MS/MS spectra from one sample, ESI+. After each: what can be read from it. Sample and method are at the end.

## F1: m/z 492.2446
1. 85.0291; 38% [C4H5O2+]
2. 95.0498; 19% [C6H7O+]
3. 105.0705; 26% [C8H9+]
4. 107.0861; 21% [C8H11+]
5. 109.0652; 40% [C7H9O+]
6. 119.0859; 20% [C9H11+]
7. 121.1016; 28% [C9H13+]
8. 133.1015; 88% [C10H13+]
9. 147.1171; 37% [C11H15+]
10. 173.1329; 50% [C13H17+]
11. 191.1432; 72% [C13H19O+]
12. 209.1539; 100% [C13H21O2+]
13. 227.1643; 88% [C13H23O3+]
14. 331.0815; 49%
Result: Ion C22H38NO11+, likely [M+NH4]+ of C22H34O11; structure open. (p = 0.96). CE 27.5.

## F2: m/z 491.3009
1. 55.0552; 9% [C4H7+]
2. 67.0551; 12% [C5H7+]
3. 69.0708; 8% [C5H9+]
4. 79.0550; 8% [C6H7+]
5. 81.0707; 15% [C6H9+]
6. 83.0863; 6% [C6H11+]
7. 91.0549; 15% [C7H7+]
8. 93.0706; 7% [C7H9+]
9. 95.0861; 10% [C7H11+]
10. 105.0704; 5% [C8H9+]
11. 119.0496; 20% [C8H7O+]
12. 147.0443; 100% [C9H7O2+]
13. 165.0549; 14% [C9H9O3+]
14. 327.2529; 15% [C19H35O4+ loss of C9H8O3]
Result: Composition C28H43O7+; not identified further. (p = 0.98). CE 27.5.

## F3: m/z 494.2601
1. 57.0344; 13% [C3H5O+]
2. 67.0551; 12% [C5H7+]
3. 69.0708; 19% [C5H9+]
4. 71.0500; 84% [C4H7O+]
5. 79.0549; 13% [C6H7+]
6. 81.0706; 19% [C6H9+]
7. 83.0500; 18% [C5H7O+]
8. 85.0291; 100% [C4H5O2+]
9. 93.0703; 11% [C7H9+]
10. 111.0447; 9% [C6H7O2+]
11. 129.0548; 45% [C6H9O3+]
12. 147.0653; 18% [C6H11O4+]
13. 151.1118; 20% [C10H15O+]
14. 297.1708; 11% [C16H25O5+ loss of C6H15NO6]
Result: Ion C22H40NO11+, likely [M+NH4]+ of C22H36O11; structure open. (p = 0.97). CE 27.5.
Candidates for C22H36O11 [M+NH4]+, with the chance of each: CC(C)=CCCC(C)=CC(=O)OC1OC(COC2OC(C)C(O)C(O)C2O)C(O)C(O)C1O, p=22%; not listed, p=78%

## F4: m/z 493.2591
1. 117.0701; 8% [C9H9+]
2. 135.0806; 50% [C9H11O+]
3. 149.0234; 17% [C8H5O3+]
4. 167.0342; 21% [C8H7O4+]
5. 189.0184; 41%
6. 189.0548; 21% [C11H9O3+]
7. 195.0291; 16% [C9H7O5+]
8. 207.0292; 21% [C10H7O5+]
9. 231.0654; 100% [C13H11O4+]
10. 233.0810; 16% [C13H13O4+]
11. 249.0762; 76% [C13H13O5+]
12. 269.0811; 8% [C16H13O4+]
13. 287.1281; 11% [C17H19O4+]
14. 419.1857; 61% [C26H27O5+ loss of C4H10O]
Result: Tentative composition C30H37O6+. (p = 0.88). CE 27.5.

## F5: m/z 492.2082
1. 71.0499; 23% [C4H7O+]
2. 91.0548; 8% [C7H7+]
3. 99.0446; 59% [C5H7O2+]
4. 105.0704; 65% [C8H9+]
5. 121.0653; 8% [C8H9O+]
6. 123.0806; 6% [C8H11O+]
7. 133.0650; 7% [C9H9O+]
8. 133.1013; 43% [C10H13+]
9. 161.0963; 100% [C11H13O+]
10. 163.1120; 19% [C11H15O+]
11. 179.1068; 42% [C11H15O2+]
12. 189.0914; 14% [C12H13O2+]
13. 207.1019; 20% [C12H15O3+]
14. 281.1386; 9% [C15H21O5+]
Result: Ion C21H34NO12+, likely [M+NH4]+ of C21H30O12; structure open. (p = 0.94). CE 27.5.

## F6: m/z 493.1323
1. 55.0551; 5% [C4H7+]
2. 67.0551; 7% [C5H7+]
3. 79.0550; 8% [C6H7+]
4. 81.0344; 5% [C5H5O+]
5. 81.0707; 7% [C6H9+]
6. 91.0549; 5% [C7H7+]
7. 93.0705; 5% [C7H9+]
8. 95.0499; 4% [C6H7O+]
9. 105.0704; 4% [C8H9+]
10. 171.0055; 4%
11. 245.0787; 100% [C12H14NaO4+]
12. 271.0428; 21% [C9H12NaO8+]
13. 449.1433; 8% [C20H26NaO10+ loss of CO2]
14. 493.1322; 27% [precursor]
Result: Ion C21H26NaO12+, likely [M+Na]+ of C21H26O12; structure open. (p = 0.91). CE 27.5.
Candidates for C21H26O12 [M+Na]+, with the chance of each: CCCCOC(=O)c1ccccc1C(=O)OC1OC(COC(=O)CC(=O)O)C(O)C(O)C1O (in silico), p=14%; not listed, p=86%

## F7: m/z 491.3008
1. 55.0551; 45% [C4H7+]
2. 67.0551; 61% [C5H7+]
3. 79.0550; 67% [C6H7+]
4. 81.0342; 58% [C5H5O+]
5. 81.0706; 78% [C6H9+]
6. 91.0548; 100% [C7H7+]
7. 93.0704; 57% [C7H9+]
8. 95.0497; 32% [C6H7O+]
9. 95.0861; 38% [C7H11+]
10. 105.0704; 59% [C8H9+]
11. 117.0703; 31% [C9H9+]
12. 281.1757; 32% [C16H25O4+]
13. 473.2893; 80% [C28H41O6+ loss of H2O]
14. 491.3024; 32% [precursor]
Result: Composition C28H43O7+; not identified further. (p = 0.93). CE 27.5.

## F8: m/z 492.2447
1. 85.0292; 31% [C4H5O2+]
2. 87.0085; 18% [C3H3O3+]
3. 95.0498; 17% [C6H7O+]
4. 105.0705; 26% [C8H9+]
5. 107.0860; 18% [C8H11+]
6. 109.0654; 31% [C7H9O+]
7. 119.0858; 21% [C9H11+]
8. 121.1015; 26% [C9H13+]
9. 133.1014; 83% [C10H13+]
10. 147.1171; 34% [C11H15+]
11. 173.1327; 43% [C13H17+]
12. 191.1432; 68% [C13H19O+]
13. 209.1538; 100% [C13H21O2+]
14. 227.1645; 86% [C13H23O3+]
Result: Ion C22H38NO11+, likely [M+NH4]+ of C22H34O11; structure open. (p = 0.96). CE 27.5.

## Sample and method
Source given for the study: Rhynchosia volubilis
Mass spectrometer: Q Exactive
Dataset: Reference metabolome of Rhynchosia volubilis, several tissues, redundant spectra removed
